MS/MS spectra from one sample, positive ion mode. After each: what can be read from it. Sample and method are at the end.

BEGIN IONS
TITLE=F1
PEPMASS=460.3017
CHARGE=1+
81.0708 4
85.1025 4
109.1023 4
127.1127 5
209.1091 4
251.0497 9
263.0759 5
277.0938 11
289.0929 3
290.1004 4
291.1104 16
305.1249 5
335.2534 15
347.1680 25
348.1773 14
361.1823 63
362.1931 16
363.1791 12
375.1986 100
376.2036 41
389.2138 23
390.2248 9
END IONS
Unassigned. Retention 381 s.

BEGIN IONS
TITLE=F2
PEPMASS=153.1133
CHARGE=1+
83.0608 7 C4H7N2+ (loss of C3H6N2)
85.0765 12 C4H9N2+ (loss of C3H4N2)
88.0046 4
89.0024 8
95.0608 19 C5H7N2+ (loss of C2H6N2)
97.0764 8 C5H9N2+ (loss of C2H4N2)
98.0076 4
100.0145 4
109.0763 11 C6H9N2+ (loss of CH4N2)
110.0715 26 C5H8N3+ (loss of C2H5N)
111.0797 32
111.0918 38 C6H11N2+ (loss of CH2N2)
112.0872 100 C5H10N3+ (loss of C2H3N)
113.0712 5
113.0908 5
113.9639 4
114.1029 5 C5H12N3+ (loss of C2HN)
126.1028 4
136.0869 29 C7H10N3+ (loss of NH3)
137.1071 5
138.1023 4
153.1132 54 precursor
END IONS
Ion formula C7H13N4+; adduct and structure open. Retention 381 s.

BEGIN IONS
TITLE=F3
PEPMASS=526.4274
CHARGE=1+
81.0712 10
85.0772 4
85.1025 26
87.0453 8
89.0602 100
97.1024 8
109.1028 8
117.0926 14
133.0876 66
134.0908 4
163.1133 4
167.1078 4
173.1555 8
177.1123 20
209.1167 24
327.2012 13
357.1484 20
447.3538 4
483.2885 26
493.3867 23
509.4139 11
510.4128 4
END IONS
No annotation. Retention 372 s.

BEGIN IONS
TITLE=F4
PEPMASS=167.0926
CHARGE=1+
109.0763 4 C6H9N2+ (loss of CH2N2O)
111.0919 3
122.0714 3
124.0871 11 C6H10N3+ (loss of HNCO)
125.0823 100 C5H9N4+ (loss of C2H2O)
126.0661 3
126.0857 6
126.1023 2
150.0662 2
150.1024 5
167.0925 14 precursor
END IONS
C7H11N4O+; most likely C7H10N4O as [M+H]+. No structure assigned. Retention 380 s.
Chance of each structure for C7H10N4O [M+H]+: CC(=O)Nc1nc(C)nc(C)n1 (in silico) (0.06); CC(=O)Nc1nnc(C)c(C)n1 (in silico) (0.05); N-[6-(methylamino)pyrimidin-4-yl]acetamide, CNc1cc(NC(C)=O)ncn1 (0.04); not listed (0.85)

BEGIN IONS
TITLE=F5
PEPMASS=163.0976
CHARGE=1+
81.0453 33 C4H5N2+ (loss of C4H6N2)
82.0531 26
83.0609 12 C4H7N2+ (loss of C4H4N2)
95.0609 13 C5H7N2+ (loss of C3H4N2)
97.0764 12 C5H9N2+ (loss of C3H2N2)
98.0717 5 C4H8N3+ (loss of C4H3N)
105.0338 35
107.0606 5 C6H7N2+ (loss of C2H4N2)
113.9639 11
120.0557 5 C6H6N3+ (loss of C2H5N)
121.0638 8
121.0763 9 C7H9N2+ (loss of CH2N2)
122.0715 100 C6H8N3+ (loss of C2H3N)
123.0667 8
123.0792 32
124.0875 10 C6H10N3+ (loss of C2HN)
131.9742 5
136.0869 33 C7H10N3+ (loss of HCN)
140.0818 9
146.0711 6 C8H8N3+ (loss of NH3)
148.0868 6
163.0977 98 precursor
END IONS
Ion formula C8H11N4+; adduct and structure open. Retention 379 s.

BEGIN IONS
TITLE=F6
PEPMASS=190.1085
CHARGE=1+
80.0501 13 C5H6N+
83.0607 4 C4H7N2+
95.0609 5 C5H7N2+ (loss of C4H5N3)
107.0607 17 C6H7N2+ (loss of C3H5N3)
108.0561 15 C5H6N3+ (loss of C4H6N2)
109.0762 9 C6H9N2+ (loss of C3H3N3)
110.0716 13 C5H8N3+ (loss of C4H4N2)
111.0795 7
122.0714 12 C6H8N3+ (loss of C3H4N2)
124.0871 15 C6H10N3+ (loss of C3H2N2)
134.0712 5 C7H8N3+ (loss of C2H4N2)
136.0868 4 C7H10N3+ (loss of C2H2N2)
148.0867 24 C8H10N3+ (loss of CH2N2)
149.0231 5
149.0821 100 C7H9N4+ (loss of C2H3N)
150.0890 12
150.1026 8 C8H12N3+ (loss of CN2)
151.0982 7 C7H11N4+ (loss of C2HN)
163.0975 7 C8H11N4+ (loss of HCN)
173.0821 12 C9H9N4+ (loss of NH3)
175.0979 4
190.1085 30 precursor
END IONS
Ion formula C9H12N5+; adduct and structure open. Retention 381 s.

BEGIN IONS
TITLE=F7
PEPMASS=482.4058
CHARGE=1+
81.0710 11
83.0867 8
85.1017 29 C6H13+
89.0602 100
95.0867 5
97.1023 8
107.0716 3
109.1027 12
111.0816 3
111.1183 4
117.0917 3
127.1127 5 C8H15O+
133.0860 74
134.0908 4
177.1144 14
283.1750 27 C12H27O7+
284.1826 4
357.1546 10
397.1854 5
447.3512 4
465.3804 17 C25H53O7+ (loss of NH3)
466.3855 3
END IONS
C25H56NO7+; most likely C25H52O7 as [M+NH4]+. No structure assigned. Likely class: Organooxygen compounds. Retention 371 s.
Chance of each structure for C25H52O7 [M+NH4]+: CCCCCCCCCCCCCOCCOCCOCCOCCOCCOCCO (0.30); CC(C)CCCCCCCCCCOCCOCCOCCOCCOCCOCCO (0.09); not listed (0.61)

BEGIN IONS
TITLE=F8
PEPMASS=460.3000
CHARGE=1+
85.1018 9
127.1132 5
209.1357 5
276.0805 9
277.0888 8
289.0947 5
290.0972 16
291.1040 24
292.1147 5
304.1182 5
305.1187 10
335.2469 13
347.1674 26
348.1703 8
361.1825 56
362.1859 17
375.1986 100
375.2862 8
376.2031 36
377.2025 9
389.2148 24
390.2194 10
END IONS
No annotation. Retention 375 s.

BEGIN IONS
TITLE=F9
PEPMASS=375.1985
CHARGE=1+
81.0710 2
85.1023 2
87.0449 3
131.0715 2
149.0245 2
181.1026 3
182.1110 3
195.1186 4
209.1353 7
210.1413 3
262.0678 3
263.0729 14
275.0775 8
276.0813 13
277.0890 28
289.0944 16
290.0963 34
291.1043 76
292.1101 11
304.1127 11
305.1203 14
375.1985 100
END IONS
No confident match or formula. Retention 375 s.

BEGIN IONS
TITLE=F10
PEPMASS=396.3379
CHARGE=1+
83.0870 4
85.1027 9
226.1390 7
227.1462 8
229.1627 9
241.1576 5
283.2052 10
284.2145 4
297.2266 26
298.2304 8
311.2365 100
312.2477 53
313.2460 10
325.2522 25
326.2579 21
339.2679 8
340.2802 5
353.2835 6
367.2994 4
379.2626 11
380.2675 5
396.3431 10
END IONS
No confident match or formula. Retention 377 s.

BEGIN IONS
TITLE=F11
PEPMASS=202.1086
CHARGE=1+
79.0295 3
93.0452 6 C5H5N2+
95.0608 3
107.0605 2
111.9686 3
119.0606 3
120.0558 15 C6H6N3+ (loss of C4H6N2)
121.0646 4
122.0718 4
124.0870 2
134.0714 6 C7H8N3+ (loss of C3H4N2)
135.0665 4
136.0865 5 C7H10N3+ (loss of C3H2N2)
149.0819 2
161.0821 100 C8H9N4+ (loss of C2H3N)
162.0762 2
162.0891 9
163.0979 5 C8H11N4+ (loss of C2HN)
175.0978 4
179.0927 12
202.1087 27 precursor
END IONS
Ion formula C10H12N5+; adduct and structure open. Retention 380 s.

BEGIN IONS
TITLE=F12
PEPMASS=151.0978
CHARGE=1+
82.0657 6 C5H8N+ (loss of C2H3N3)
83.0609 15 C4H7N2+ (loss of C3H4N2)
84.0562 7 C3H6N3+ (loss of C4H5N)
85.0765 8 C4H9N2+ (loss of C3H2N2)
87.0046 7
88.0047 28
89.0024 6
95.0608 10 C5H7N2+ (loss of C2H4N2)
97.0099 13
97.0764 11 C5H9N2+ (loss of C2H2N2)
109.0764 25 C6H9N2+ (loss of CH2N2)
110.0716 79 C5H8N3+ (loss of C2H3N)
111.0795 98
111.0913 23 C6H11N2+ (loss of CN2)
112.0876 31 C5H10N3+ (loss of C2HN)
115.9643 6
122.0714 10 C6H8N3+ (loss of CH3N)
124.0871 21 C6H10N3+ (loss of HCN)
134.0713 14 C7H8N3+ (loss of NH3)
135.0914 9
136.0868 12
151.0977 100 precursor
END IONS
Ion formula C7H11N4+; adduct and structure open. Retention 381 s.

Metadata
Listed for the study as a whole: Homo sapiens, environmental samples
MS platform: Orbitrap (Q-Exactive)
Preparation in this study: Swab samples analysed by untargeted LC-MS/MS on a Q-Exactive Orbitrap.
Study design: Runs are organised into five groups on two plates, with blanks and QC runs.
Material: swab
